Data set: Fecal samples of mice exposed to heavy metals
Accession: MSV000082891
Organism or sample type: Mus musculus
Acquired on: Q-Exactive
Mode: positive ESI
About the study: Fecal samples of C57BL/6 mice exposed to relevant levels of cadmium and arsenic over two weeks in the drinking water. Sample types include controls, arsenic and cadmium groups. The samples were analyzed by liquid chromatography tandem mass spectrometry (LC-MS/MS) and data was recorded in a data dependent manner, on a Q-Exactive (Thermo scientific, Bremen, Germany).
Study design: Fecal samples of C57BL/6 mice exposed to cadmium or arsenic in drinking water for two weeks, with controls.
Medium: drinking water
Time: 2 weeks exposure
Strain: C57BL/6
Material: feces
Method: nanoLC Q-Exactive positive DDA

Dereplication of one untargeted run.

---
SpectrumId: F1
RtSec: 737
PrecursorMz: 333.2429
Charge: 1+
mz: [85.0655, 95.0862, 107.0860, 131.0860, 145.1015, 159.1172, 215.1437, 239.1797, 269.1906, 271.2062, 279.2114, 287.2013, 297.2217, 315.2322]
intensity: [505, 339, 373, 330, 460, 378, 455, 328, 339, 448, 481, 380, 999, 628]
label: ["C5H9O+", "C7H11+", "C8H11+", "C10H11+", "C11H13+", "C12H15+", "C15H19O+", null, null, null, "C21H27+", null, "C21H29O+", "C21H31O2+"]
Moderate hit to Alfaxalone, C12(C)CCC(O)CC1CCC1C3CCC(C(C)=O)C3(C)CC(=O)C12; C21H32O3 as [M+H]+. The formula is firmer than the structure.

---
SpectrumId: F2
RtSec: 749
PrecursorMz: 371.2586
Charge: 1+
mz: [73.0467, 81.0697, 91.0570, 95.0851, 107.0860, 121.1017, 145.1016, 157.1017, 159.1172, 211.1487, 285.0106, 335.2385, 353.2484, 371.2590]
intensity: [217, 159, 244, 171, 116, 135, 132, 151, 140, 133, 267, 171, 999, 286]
label: [null, "C6H9+", null, "C7H11+", "C8H11+", "C9H13+", "C11H13+", "C12H13+", "C12H15+", "C16H19+", null, "C24H31O+", "C24H33O2+", "precursor"]
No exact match. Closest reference: Muricholic acid, CC(CCC(=O)O)C1CCC2C3C(O)C(O)C4CC(O)CCC4(C)C3CCC12C ([M+H-2H2O]+ 373.2737), shifted by -2.0157 (-H2). Ion formula C24H35O3+. The scaffold is a hypothesis.

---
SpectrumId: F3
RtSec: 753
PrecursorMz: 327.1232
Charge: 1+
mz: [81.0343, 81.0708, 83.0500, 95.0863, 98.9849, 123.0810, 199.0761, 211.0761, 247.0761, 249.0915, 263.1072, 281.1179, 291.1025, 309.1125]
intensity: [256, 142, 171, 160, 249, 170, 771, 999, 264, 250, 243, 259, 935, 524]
label: ["C5H5O+", "C6H9+", "C5H7O+", "C7H11+", null, "C8H11O+", "C13H11O2+", "C14H11O2+", "C17H11O2+", "C17H13O2+", "C18H15O2+", "C18H17O3+", "C19H15O3+", "C19H17O4+"]
The ion is C19H19O5+. May be an in-source fragment. Confidence 1.00.

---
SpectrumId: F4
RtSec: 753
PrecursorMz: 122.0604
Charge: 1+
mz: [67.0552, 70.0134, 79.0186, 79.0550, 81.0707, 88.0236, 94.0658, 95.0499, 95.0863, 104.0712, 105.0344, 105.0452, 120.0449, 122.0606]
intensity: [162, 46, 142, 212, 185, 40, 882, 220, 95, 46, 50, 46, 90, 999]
label: ["C5H7+", null, "C5H3O+", "C6H7+", null, null, "C6H8N+", "C6H7O+", null, null, "C7H5O+", null, null, "precursor"]
The ion is C7H8NO+. Confidence 1.00.
Chance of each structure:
  0.17 Benzamide, NC(=O)c1ccccc1 as [M+H]+
  0.07 Gabaculine, NC1C=CC=C(C(=O)O)C1 as [M+H-H2O]+
  0.03 NC=C1C=CC=CC1=O as [M+H]+
  0.03 6-aminocyclohexa-1,3-diene-1-carboxylic acid, NC1CC=CC=C1C(=O)O as [M+H-H2O]+
  0.70 none of these

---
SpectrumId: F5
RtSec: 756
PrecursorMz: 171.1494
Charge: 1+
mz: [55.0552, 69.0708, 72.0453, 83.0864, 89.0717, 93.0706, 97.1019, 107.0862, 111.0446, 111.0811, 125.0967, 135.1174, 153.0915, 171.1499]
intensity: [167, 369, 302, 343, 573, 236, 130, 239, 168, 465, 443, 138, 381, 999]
label: ["C4H7+", "C5H9+", "C3H6NO+", "C6H11+", "C3H9N2O+", "C7H9+", "C7H13+", "C8H11+", null, "C7H11O+", "C8H13O+", null, null, "precursor"]
Ion C9H19N2O+, likely [M+H]+ of C9H18N2O; structure open. Confidence 0.98.
Chance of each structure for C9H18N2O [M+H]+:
  0.11 3-Cyclohexyl-1,1-dimethylurea, CN(C)C(=O)NC1CCCCC1
  0.89 none of these

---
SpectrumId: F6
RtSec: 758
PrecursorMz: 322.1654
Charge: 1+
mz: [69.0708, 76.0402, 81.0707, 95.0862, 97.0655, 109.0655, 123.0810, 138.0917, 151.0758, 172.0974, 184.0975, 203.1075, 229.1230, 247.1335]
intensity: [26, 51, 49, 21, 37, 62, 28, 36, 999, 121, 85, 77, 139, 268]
label: [null, "C2H6NO2+", "C6H9+", null, null, "C7H9O+", null, null, "C9H11O2+", "C8H14NO3+", "C9H14NO3+", "C13H15O2+", "C15H17O2+", "C15H19O3+"]
Ion C17H24NO5+, likely [M+H]+ of C17H23NO5; structure open. Likely class: Carboxylic acids and derivatives. Confidence 0.98.
Chance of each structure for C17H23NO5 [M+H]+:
  0.22 Cc1c(O)cc2c(c1C)OC(C)(CCC(=O)NCC(=O)O)CC2 (in silico)
  0.78 none of these

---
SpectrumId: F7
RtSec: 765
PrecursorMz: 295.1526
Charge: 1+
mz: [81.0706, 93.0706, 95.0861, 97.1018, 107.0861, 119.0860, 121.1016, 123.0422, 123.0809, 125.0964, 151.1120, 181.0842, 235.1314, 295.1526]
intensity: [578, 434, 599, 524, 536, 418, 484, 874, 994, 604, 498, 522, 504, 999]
label: ["C6H9+", "C7H9+", "C7H11+", "C7H13+", "C8H11+", "C9H11+", "C9H13+", "C5H8NaO2+", "C8H11O+", "C8H13O+", "C10H15O+", "C8H14NaO3+", "C12H20NaO3+", "precursor"]
The ion is C14H24NaO5+. This ion alone may not settle the call. Confidence 0.95.

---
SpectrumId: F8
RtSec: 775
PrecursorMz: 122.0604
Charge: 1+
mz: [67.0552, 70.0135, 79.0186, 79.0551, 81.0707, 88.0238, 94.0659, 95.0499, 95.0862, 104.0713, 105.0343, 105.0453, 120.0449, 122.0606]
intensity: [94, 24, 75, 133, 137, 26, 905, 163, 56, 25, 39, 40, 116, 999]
label: ["C5H7+", null, "C5H3O+", "C6H7+", null, null, "C6H8N+", "C6H7O+", null, null, "C7H5O+", null, null, "precursor"]
The ion is C7H8NO+. Confidence 1.00.
Chance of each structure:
  0.17 Benzamide, NC(=O)c1ccccc1 as [M+H]+
  0.07 Gabaculine, NC1C=CC=C(C(=O)O)C1 as [M+H-H2O]+
  0.03 NC=C1C=CC=CC1=O as [M+H]+
  0.03 6-aminocyclohexa-1,3-diene-1-carboxylic acid, NC1CC=CC=C1C(=O)O as [M+H-H2O]+
  0.70 none of these

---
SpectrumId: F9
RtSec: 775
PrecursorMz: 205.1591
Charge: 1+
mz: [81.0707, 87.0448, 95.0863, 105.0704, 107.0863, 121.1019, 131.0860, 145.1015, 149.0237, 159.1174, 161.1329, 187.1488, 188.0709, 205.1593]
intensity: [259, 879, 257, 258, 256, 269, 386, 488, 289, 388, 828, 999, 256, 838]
label: ["C6H9+", null, "C7H11+", "C8H9+", "C8H11+", "C9H13+", "C10H11+", "C11H13+", null, "C12H15+", "C12H17+", "C14H19+", null, "precursor"]
The ion is C14H21O+. Confidence 1.00.

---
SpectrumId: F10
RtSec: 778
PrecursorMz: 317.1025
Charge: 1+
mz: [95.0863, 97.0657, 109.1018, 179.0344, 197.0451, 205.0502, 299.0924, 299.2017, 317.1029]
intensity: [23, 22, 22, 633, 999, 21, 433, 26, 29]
label: [null, null, null, "C9H7O4+", "C9H9O5+", null, "C17H15O5+", null, "precursor"]
Ion C17H17O6+, likely [M+H]+ of C17H16O6; structure open. Confidence 0.99.

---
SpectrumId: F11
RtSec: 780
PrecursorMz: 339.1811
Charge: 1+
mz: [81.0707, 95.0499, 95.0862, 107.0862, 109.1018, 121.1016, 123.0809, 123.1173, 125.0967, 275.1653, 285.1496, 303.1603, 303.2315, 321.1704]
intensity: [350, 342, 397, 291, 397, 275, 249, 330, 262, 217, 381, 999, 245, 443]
label: ["C6H9+", "C6H7O+", "C7H11+", "C8H11+", "C8H13+", "C9H13+", "C8H11O+", "C9H15+", "C8H13O+", "C17H23O3+", "C18H21O3+", "C18H23O4+", null, "C18H25O5+"]
The ion is C18H27O6+. Confidence 1.00.

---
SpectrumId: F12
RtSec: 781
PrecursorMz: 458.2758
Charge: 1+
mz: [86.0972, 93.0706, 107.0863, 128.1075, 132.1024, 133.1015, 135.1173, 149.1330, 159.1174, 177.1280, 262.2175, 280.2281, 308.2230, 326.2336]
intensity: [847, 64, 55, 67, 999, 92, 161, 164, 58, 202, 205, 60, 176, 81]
label: ["C5H12N+", "C7H9+", "C8H11+", "C7H14NO+", "C6H14NO2+", "C10H13+", "C10H15+", "C11H17+", "C12H15+", "C12H17O+", "C17H28NO+", "C17H30NO2+", "C18H30NO3+", "C18H32NO4+"]
The ion is C23H40NO8+. Likely class: Carboxylic acids and derivatives. Confidence 0.98.
